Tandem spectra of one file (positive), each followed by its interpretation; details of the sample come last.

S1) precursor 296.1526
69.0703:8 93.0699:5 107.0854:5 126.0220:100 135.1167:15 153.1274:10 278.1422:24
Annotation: C12H26NO5S+; most likely C12H25NO5S as [M+H]+. No structure assigned. Observed at 163 s.
Assigned peaks: m/z 278.1422 C12H24NO4S+ | m/z 153.1274 C10H17O+ | m/z 126.0220 C2H8NO3S+ | m/z 107.0854 C8H11+ | m/z 93.0699 C7H9+ | m/z 69.0703 C5H9+

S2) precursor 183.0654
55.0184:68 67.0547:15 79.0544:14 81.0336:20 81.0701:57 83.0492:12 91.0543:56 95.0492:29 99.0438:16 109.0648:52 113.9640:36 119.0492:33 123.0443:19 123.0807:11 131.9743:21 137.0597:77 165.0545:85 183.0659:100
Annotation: Composition C9H11O4+; not identified further. Observed at 154 s.
Assigned peaks: m/z 183.0659 C9H11O4+ (precursor) | m/z 165.0545 C9H9O3+ | m/z 137.0597 C8H9O2+ | m/z 123.0443 C7H7O2+ | m/z 119.0492 C8H7O+ | m/z 109.0648 C7H9O+ | m/z 99.0438 C5H7O2+ | m/z 95.0492 C6H7O+ | m/z 91.0543 C7H7+ | m/z 83.0492 C5H7O+ | m/z 81.0701 C6H9+ | m/z 81.0336 C5H5O+ | m/z 79.0544 C6H7+ | m/z 67.0547 C5H7+ | m/z 55.0184 C3H3O+

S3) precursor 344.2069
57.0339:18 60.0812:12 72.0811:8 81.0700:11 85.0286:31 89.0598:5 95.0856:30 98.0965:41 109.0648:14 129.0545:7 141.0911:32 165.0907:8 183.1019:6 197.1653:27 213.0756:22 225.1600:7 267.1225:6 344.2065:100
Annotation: acylcarnitine; CAR 10:2;O2; C17H29NO6; [M+H]+. Observed at 138 s.
Assigned peaks: m/z 344.2065 C17H30NO6+ (precursor) | m/z 267.1225 C14H19O5+ | m/z 213.0756 C10H13O5+ | m/z 183.1019 C10H15O3+ | m/z 165.0907 C10H13O2+ | m/z 141.0911 C8H13O2+ | m/z 129.0545 C6H9O3+ | m/z 109.0648 C7H9O+ | m/z 98.0965 C6H12N+ | m/z 95.0856 C7H11+ | m/z 89.0598 C4H9O2+ | m/z 85.0286 C4H5O2+ | m/z 81.0700 C6H9+ | m/z 72.0811 C4H10N+ | m/z 60.0812 C3H10N+ | m/z 57.0339 C3H5O+

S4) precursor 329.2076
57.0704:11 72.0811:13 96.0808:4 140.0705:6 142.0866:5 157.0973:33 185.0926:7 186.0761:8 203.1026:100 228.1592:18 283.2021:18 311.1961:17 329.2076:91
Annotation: Tentative composition C16H29N2O5+. This ion alone may not settle the call. Observed at 206 s.
Assigned peaks: m/z 329.2076 C16H29N2O5+ (precursor) | m/z 311.1961 C16H27N2O4+ | m/z 283.2021 C15H27N2O3+ | m/z 228.1592 C12H22NO3+ | m/z 203.1026 C8H15N2O4+ | m/z 186.0761 C8H12NO4+ | m/z 185.0926 C8H13N2O3+ | m/z 157.0973 C7H13N2O2+ | m/z 142.0866 C7H12NO2+ | m/z 140.0705 C7H10NO2+ | m/z 96.0808 C6H10N+ | m/z 72.0811 C4H10N+ | m/z 57.0704 C4H9+

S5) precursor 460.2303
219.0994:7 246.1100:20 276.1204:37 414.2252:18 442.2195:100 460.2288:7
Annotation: C23H35NNaO7+; most likely C23H35NO7 as [M+Na]+. No structure assigned. Observed at 234 s.
Assigned peaks: m/z 460.2288 C23H35NNaO7+ (precursor) | m/z 442.2195 C23H33NNaO6+ | m/z 414.2252 C22H33NNaO5+ | m/z 276.1204 C13H19NNaO4+ | m/z 246.1100 C12H17NNaO3+ | m/z 219.0994 C11H16NaO3+

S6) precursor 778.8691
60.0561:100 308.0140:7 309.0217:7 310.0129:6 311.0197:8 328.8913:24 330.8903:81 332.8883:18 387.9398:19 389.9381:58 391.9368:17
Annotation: Unassigned. Observed at 165 s.

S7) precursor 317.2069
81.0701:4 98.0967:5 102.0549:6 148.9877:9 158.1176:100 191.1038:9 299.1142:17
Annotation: C15H29N2O5+; most likely C15H28N2O5 as [M+H]+. No structure assigned. Observed at 180 s.
Assigned peaks: m/z 158.1176 C8H16NO2+ | m/z 102.0549 C4H8NO2+ | m/z 98.0967 C6H12N+ | m/z 81.0701 C6H9+

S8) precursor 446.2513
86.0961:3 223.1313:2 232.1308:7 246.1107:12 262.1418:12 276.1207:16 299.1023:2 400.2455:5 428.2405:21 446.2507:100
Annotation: C23H37NNaO6+; most likely C23H37NO6 as [M+Na]+. No structure assigned. Observed at 235 s.
Assigned peaks: m/z 446.2507 C23H37NNaO6+ (precursor) | m/z 428.2405 C23H35NNaO5+ | m/z 400.2455 C22H35NNaO4+ | m/z 276.1207 C13H19NNaO4+ | m/z 262.1418 C13H21NNaO3+ | m/z 246.1107 C12H17NNaO3+ | m/z 232.1308 C12H19NNaO2+ | m/z 223.1313 C11H20NaO3+ | m/z 86.0961 C5H12N+
Ranked candidates for C23H37NO6 [M+Na]+: CC(=CCCC(C)(O)CCCC1=CCN(CC(=O)O)C1=O)CCCC(C)CC(=O)O: 32% | CC(=CCCC(C)(O)CCCC1=CC(=O)N(CC(=O)O)C1)CCCC(C)CC(=O)O: 5% | Salternamide E, CC(C)CC(C)CC(C)C=CC(=O)NC1=CC(O)(CCCCC(=O)O)C(O)CC1=O: 5% | none of these: 58%

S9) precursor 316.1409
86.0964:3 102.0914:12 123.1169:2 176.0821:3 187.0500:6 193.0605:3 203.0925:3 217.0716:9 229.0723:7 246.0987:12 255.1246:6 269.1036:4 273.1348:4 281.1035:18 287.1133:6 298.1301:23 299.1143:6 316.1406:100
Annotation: Tentative composition C15H18N5O3+. Observed at 138 s.
Assigned peaks: m/z 316.1406 C15H18N5O3+ (precursor) | m/z 299.1143 C15H15N4O3+ | m/z 298.1301 C15H16N5O2+ | m/z 287.1133 C14H15N4O3+ | m/z 281.1035 C15H13N4O2+ | m/z 273.1348 C14H17N4O2+ | m/z 269.1036 C14H13N4O2+ | m/z 255.1246 C14H15N4O+ | m/z 246.0987 C11H12N5O2+ | m/z 229.0723 C11H9N4O2+ | m/z 217.0716 C10H9N4O2+ | m/z 203.0925 C10H11N4O+ | m/z 193.0605 C9H9N2O3+ | m/z 187.0500 C10H7N2O2+ | m/z 176.0821 C9H10N3O+ | m/z 102.0914 C5H12NO+ | m/z 86.0964 C5H12N+

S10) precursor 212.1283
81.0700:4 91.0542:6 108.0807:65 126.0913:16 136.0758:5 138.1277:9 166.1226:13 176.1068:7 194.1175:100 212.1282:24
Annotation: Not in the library, but it fragments like 3-[N-(4-methylphenyl)carbamoyl]propanoic acid (Cc1ccc(NC(=O)CCC(=O)O)cc1) offset by +4.0313 = +H4. That gives C11H17NO3 ([M+H]+). The link is tentative. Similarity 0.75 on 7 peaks. Observed at 194 s.
Assigned peaks: m/z 212.1282 C11H18NO3+ (precursor) | m/z 194.1175 C11H16NO2+ | m/z 166.1226 C10H16NO+ | m/z 138.1277 C9H16N+ | m/z 108.0807 C7H10N+ | m/z 91.0542 C7H7+

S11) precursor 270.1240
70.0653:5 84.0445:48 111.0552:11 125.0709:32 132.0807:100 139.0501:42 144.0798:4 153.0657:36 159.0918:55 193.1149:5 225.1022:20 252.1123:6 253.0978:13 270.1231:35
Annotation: Composition C15H16N3O2+; not identified further. Observed at 199 s.
Assigned peaks: m/z 270.1231 C15H16N3O2+ (precursor) | m/z 253.0978 C15H13N2O2+ | m/z 252.1123 C15H14N3O+ | m/z 225.1022 C14H13N2O+ | m/z 159.0918 C10H11N2+ | m/z 153.0657 C7H9N2O2+ | m/z 144.0798 C10H10N+ | m/z 139.0501 C6H7N2O2+ | m/z 132.0807 C9H10N+ | m/z 125.0709 C6H9N2O+ | m/z 111.0552 C5H7N2O+ | m/z 84.0445 C4H6NO+ | m/z 70.0653 C4H8N+

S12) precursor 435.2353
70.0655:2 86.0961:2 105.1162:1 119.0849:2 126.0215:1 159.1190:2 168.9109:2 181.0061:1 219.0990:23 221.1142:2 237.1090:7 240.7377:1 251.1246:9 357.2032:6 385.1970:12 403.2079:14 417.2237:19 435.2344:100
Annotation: C22H36NaO7+; most likely C22H36O7 as [M+Na]+. No structure assigned. Observed at 243 s.
Assigned peaks: m/z 435.2344 C22H36NaO7+ (precursor) | m/z 417.2237 C22H34NaO6+ | m/z 403.2079 C21H32NaO6+ | m/z 357.2032 C20H30NaO4+ | m/z 251.1246 C12H20NaO4+ | m/z 237.1090 C11H18NaO4+ | m/z 221.1142 C11H18NaO3+ | m/z 219.0990 C11H16NaO3+ | m/z 119.0849 C9H11+

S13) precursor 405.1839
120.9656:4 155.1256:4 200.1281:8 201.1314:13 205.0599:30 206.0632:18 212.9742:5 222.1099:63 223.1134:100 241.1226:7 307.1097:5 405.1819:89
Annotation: Unknown. Observed at 240 s.

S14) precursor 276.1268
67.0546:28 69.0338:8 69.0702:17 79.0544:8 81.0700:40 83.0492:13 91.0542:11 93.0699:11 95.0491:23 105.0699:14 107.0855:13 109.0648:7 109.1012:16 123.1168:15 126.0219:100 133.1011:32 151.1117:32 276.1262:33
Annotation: Composition C12H22NO4S+; not identified further. Class: Fatty Acyls. Observed at 146 s.
Assigned peaks: m/z 276.1262 C12H22NO4S+ (precursor) | m/z 151.1117 C10H15O+ | m/z 126.0219 C2H8NO3S+ | m/z 109.1012 C8H13+ | m/z 109.0648 C7H9O+ | m/z 107.0855 C8H11+ | m/z 105.0699 C8H9+ | m/z 95.0491 C6H7O+ | m/z 93.0699 C7H9+ | m/z 91.0542 C7H7+ | m/z 83.0492 C5H7O+ | m/z 81.0700 C6H9+ | m/z 79.0544 C6H7+ | m/z 69.0702 C5H9+ | m/z 69.0338 C4H5O+ | m/z 67.0546 C5H7+

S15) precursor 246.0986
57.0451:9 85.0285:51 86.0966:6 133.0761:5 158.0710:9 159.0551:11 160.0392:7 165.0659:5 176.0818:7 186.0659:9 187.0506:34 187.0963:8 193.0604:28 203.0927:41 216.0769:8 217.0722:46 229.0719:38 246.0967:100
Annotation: No confident match or formula. Observed at 171 s.

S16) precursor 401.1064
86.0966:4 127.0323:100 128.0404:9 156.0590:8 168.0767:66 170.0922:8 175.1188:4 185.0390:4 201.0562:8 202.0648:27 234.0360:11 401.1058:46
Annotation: C14H21N6O4S2+; most likely C14H20N6O4S2 as [M+H]+. No structure assigned. Observed at 214 s.
Assigned peaks: m/z 401.1058 C14H21N6O4S2+ (precursor) | m/z 234.0360 C7H12N3O2S2+ | m/z 202.0648 C7H12N3O2S+ | m/z 175.1188 C6H15N4O2+ | m/z 170.0922 C7H12N3O2+ | m/z 168.0767 C7H10N3O2+ | m/z 156.0590 C6H10N3S+ | m/z 127.0323 C5H7N2S+ | m/z 86.0966 C5H12N+
Ranked candidates for C14H20N6O4S2 [M+H]+: ovothiol A disulfide, Cn1cnc(SSc2ncn(C)c2CC(N)C(=O)O)c1CC(N)C(=O)O: 44% | Cn1cnc(CC(N)C(=O)O)c1SSc1c(CC(N)C(=O)O)ncn1C: 14% | none of these: 42%

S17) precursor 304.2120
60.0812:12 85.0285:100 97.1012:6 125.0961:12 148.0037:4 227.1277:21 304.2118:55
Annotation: Level 3: CAR 8:0;O | C15H29NO5 | [M+H]+. Observed at 133 s.
Assigned peaks: m/z 304.2118 C15H30NO5+ (precursor) | m/z 227.1277 C12H19O4+ | m/z 125.0961 C8H13O+ | m/z 97.1012 C7H13+ | m/z 85.0285 C4H5O2+ | m/z 60.0812 C3H10N+

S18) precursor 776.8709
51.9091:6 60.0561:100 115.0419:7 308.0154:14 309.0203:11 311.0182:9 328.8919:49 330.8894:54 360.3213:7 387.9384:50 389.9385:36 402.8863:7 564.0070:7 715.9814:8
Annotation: Not annotated. Observed at 168 s.

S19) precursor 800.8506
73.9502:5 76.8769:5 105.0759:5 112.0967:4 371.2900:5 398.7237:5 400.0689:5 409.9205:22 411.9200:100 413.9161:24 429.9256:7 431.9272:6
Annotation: No annotation. Observed at 167 s.

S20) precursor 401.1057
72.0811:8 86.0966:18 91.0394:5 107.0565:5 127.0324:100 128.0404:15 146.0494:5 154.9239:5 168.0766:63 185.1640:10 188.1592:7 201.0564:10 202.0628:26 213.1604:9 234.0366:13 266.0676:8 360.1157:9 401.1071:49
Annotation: C14H21N6O4S2+; most likely C14H20N6O4S2 as [M+H]+. No structure assigned. Observed at 191 s.
Assigned peaks: m/z 401.1071 C14H21N6O4S2+ (precursor) | m/z 234.0366 C7H12N3O2S2+ | m/z 213.1604 C11H21N2O2+ | m/z 168.0766 C7H10N3O2+ | m/z 127.0324 C5H7N2S+ | m/z 91.0394 C3H7O3+ | m/z 86.0966 C5H12N+ | m/z 72.0811 C4H10N+
Ranked candidates for C14H20N6O4S2 [M+H]+: ovothiol A disulfide, Cn1cnc(SSc2ncn(C)c2CC(N)C(=O)O)c1CC(N)C(=O)O: 44% | Cn1cnc(CC(N)C(=O)O)c1SSc1c(CC(N)C(=O)O)ncn1C: 14% | none of these: 42%

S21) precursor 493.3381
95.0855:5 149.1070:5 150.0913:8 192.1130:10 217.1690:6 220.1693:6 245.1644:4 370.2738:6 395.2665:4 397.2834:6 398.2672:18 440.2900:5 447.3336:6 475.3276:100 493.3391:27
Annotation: C26H45N4O5+; most likely C26H44N4O5 as [M+H]+. No structure assigned. Observed at 236 s.
Assigned peaks: m/z 493.3391 C26H45N4O5+ (precursor) | m/z 475.3276 C26H43N4O4+ | m/z 447.3336 C25H43N4O3+ | m/z 440.2900 C26H38N3O3+ | m/z 398.2672 C23H34N4O2+• | m/z 397.2834 C25H37N2O2+ | m/z 370.2738 C24H36NO2+ | m/z 245.1644 C15H21N2O+ | m/z 220.1693 C14H22NO+ | m/z 217.1690 C14H21N2+ | m/z 192.1130 C10H14N3O+ | m/z 150.0913 C9H12NO+ | m/z 149.1070 C9H13N2+ | m/z 95.0855 C7H11+

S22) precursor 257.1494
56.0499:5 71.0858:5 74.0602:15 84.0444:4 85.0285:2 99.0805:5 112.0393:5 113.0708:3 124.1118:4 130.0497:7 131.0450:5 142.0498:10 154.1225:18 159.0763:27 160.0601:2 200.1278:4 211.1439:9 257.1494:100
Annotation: Composition C12H21N2O4+; not identified further. Observed at 234 s.
Assigned peaks: m/z 257.1494 C12H21N2O4+ (precursor) | m/z 211.1439 C11H19N2O2+ | m/z 200.1278 C10H18NO3+ | m/z 160.0601 C6H10NO4+ | m/z 159.0763 C6H11N2O3+ | m/z 154.1225 C9H16NO+ | m/z 142.0498 C6H8NO3+ | m/z 131.0450 C4H7N2O3+ | m/z 130.0497 C5H8NO3+ | m/z 124.1118 C8H14N+ | m/z 113.0708 C5H9N2O+ | m/z 112.0393 C5H6NO2+ | m/z 99.0805 C6H11O+ | m/z 85.0285 C4H5O2+ | m/z 84.0444 C4H6NO+ | m/z 74.0602 C3H8NO+ | m/z 71.0858 C5H11+ | m/z 56.0499 C3H6N+

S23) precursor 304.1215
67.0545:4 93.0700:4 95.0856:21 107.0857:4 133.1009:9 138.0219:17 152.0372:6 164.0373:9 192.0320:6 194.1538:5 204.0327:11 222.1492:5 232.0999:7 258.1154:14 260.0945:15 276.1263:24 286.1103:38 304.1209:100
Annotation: Composition C13H22NO5S+; not identified further. Observed at 224 s.
Assigned peaks: m/z 304.1209 C13H22NO5S+ (precursor) | m/z 286.1103 C13H20NO4S+ | m/z 276.1263 C12H22NO4S+ | m/z 260.0945 C11H18NO4S+ | m/z 258.1154 C12H20NO3S+ | m/z 232.0999 C10H18NO3S+ | m/z 222.1492 C13H20NO2+ | m/z 204.0327 C7H10NO4S+ | m/z 194.1538 C12H20NO+ | m/z 192.0320 C6H10NO4S+ | m/z 164.0373 C5H10NO3S+ | m/z 152.0372 C4H10NO3S+ | m/z 138.0219 C3H8NO3S+ | m/z 107.0857 C8H11+ | m/z 95.0856 C7H11+ | m/z 93.0700 C7H9+ | m/z 67.0545 C5H7+

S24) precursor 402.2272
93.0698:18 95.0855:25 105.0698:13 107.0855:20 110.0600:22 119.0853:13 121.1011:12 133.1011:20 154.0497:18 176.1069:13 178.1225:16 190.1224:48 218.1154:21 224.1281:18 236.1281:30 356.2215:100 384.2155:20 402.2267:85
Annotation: C23H32NO5+; most likely C23H31NO5 as [M+H]+. No structure assigned. Observed at 232 s.
Assigned peaks: m/z 402.2267 C23H32NO5+ (precursor) | m/z 384.2155 C23H30NO4+ | m/z 356.2215 C22H30NO3+ | m/z 236.1281 C13H18NO3+ | m/z 224.1281 C12H18NO3+ | m/z 190.1224 C12H16NO+ | m/z 178.1225 C11H16NO+ | m/z 176.1069 C11H14NO+ | m/z 154.0497 C7H8NO3+ | m/z 119.0853 C9H11+ | m/z 110.0600 C6H8NO+ | m/z 107.0855 C8H11+ | m/z 105.0698 C8H9+ | m/z 95.0855 C7H11+ | m/z 93.0698 C7H9+

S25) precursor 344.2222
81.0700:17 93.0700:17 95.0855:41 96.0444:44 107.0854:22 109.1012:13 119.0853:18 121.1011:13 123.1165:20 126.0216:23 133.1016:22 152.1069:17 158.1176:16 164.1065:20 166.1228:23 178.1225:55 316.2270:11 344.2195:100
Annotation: Not annotated. Observed at 240 s.

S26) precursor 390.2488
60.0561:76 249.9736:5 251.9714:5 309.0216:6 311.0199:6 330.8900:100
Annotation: Not annotated. Observed at 176 s.

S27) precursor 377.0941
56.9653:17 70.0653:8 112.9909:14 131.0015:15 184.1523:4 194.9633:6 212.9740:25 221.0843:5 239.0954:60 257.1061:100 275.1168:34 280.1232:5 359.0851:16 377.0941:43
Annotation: No confident match or formula. Observed at 192 s.

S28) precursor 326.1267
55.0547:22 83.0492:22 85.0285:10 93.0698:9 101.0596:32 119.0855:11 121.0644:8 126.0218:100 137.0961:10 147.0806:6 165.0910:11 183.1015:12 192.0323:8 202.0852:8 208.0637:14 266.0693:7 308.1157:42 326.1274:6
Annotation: Composition C12H24NO7S+; not identified further. Class: Fatty Acyls. Observed at 239 s.
Assigned peaks: m/z 326.1274 C12H24NO7S+ (precursor) | m/z 308.1157 C12H22NO6S+ | m/z 266.0693 C9H16NO6S+ | m/z 208.0637 C7H14NO4S+ | m/z 192.0323 C6H10NO4S+ | m/z 183.1015 C10H15O3+ | m/z 165.0910 C10H13O2+ | m/z 147.0806 C10H11O+ | m/z 137.0961 C9H13O+ | m/z 126.0218 C2H8NO3S+ | m/z 121.0644 C8H9O+ | m/z 119.0855 C9H11+ | m/z 101.0596 C5H9O2+ | m/z 93.0698 C7H9+ | m/z 85.0285 C4H5O2+ | m/z 83.0492 C5H7O+ | m/z 55.0547 C4H7+

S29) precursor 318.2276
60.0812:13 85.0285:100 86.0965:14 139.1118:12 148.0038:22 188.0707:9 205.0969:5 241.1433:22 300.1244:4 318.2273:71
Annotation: Lipid: CAR 9:0;O (C16H31NO5, [M+H]+). Observed at 167 s.
Assigned peaks: m/z 318.2273 C16H32NO5+ (precursor) | m/z 241.1433 C13H21O4+ | m/z 139.1118 C9H15O+ | m/z 86.0965 C5H12N+ | m/z 85.0285 C4H5O2+ | m/z 60.0812 C3H10N+

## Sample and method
Source given for the study: environmental samples
Acquired on: Q Exactive
Sample: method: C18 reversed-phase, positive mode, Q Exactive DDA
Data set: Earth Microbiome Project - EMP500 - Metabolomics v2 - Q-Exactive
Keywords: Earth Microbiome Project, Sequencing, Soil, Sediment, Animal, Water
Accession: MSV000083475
